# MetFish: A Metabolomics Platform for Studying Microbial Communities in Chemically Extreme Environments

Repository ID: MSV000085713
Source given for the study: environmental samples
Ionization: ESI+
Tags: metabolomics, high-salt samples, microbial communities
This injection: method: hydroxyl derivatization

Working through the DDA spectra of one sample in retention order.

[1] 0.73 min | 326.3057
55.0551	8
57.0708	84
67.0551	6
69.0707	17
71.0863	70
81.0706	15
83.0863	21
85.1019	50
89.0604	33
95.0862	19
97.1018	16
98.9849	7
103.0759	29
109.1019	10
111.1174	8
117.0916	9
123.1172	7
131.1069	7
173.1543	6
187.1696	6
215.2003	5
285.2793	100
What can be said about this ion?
The ion is C20H40NO2+.
Assigned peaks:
55.0551 C4H7+
57.0708 C4H9+
67.0551 C5H7+
69.0707 C5H9+
71.0863 C5H11+
81.0706 C6H9+
83.0863 C6H11+
85.1019 C6H13+
95.0862 C7H11+
97.1018 C7H13+
103.0759 C5H11O2+
109.1019 C8H13+
111.1174 C8H15+
117.0916 C6H13O2+
123.1172 C9H15+
131.1069 C7H15O2+
173.1543 C10H21O2+
187.1696 C11H23O2+
285.2793 C18H37O2+

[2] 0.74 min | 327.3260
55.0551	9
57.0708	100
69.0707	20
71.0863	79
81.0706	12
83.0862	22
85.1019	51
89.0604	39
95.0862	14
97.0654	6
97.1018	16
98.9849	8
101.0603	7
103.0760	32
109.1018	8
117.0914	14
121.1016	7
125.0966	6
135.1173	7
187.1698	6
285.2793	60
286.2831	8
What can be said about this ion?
Ion C21H43O2+, likely [M+H]+ of C21H42O2; structure open.
Assigned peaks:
55.0551 C4H7+
57.0708 C4H9+
69.0707 C5H9+
71.0863 C5H11+
81.0706 C6H9+
83.0862 C6H11+
85.1019 C6H13+
95.0862 C7H11+
97.0654 C6H9O+
97.1018 C7H13+
101.0603 C5H9O2+
103.0760 C5H11O2+
109.1018 C8H13+
117.0914 C6H13O2+
121.1016 C9H13+
125.0966 C8H13O+
135.1173 C10H15+
187.1698 C11H23O2+
285.2793 C18H37O2+

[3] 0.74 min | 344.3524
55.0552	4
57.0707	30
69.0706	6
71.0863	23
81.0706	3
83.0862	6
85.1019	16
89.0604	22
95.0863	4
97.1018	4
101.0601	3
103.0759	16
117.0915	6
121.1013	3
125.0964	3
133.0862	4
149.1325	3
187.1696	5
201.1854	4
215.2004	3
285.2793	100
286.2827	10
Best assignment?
The ion is C21H46NO2+.
Assigned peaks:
57.0707 C4H9+
69.0706 C5H9+
71.0863 C5H11+
83.0862 C6H11+
85.1019 C6H13+
97.1018 C7H13+
103.0759 C5H11O2+
117.0915 C6H13O2+
187.1696 C11H23O2+
285.2793 C18H37O2+
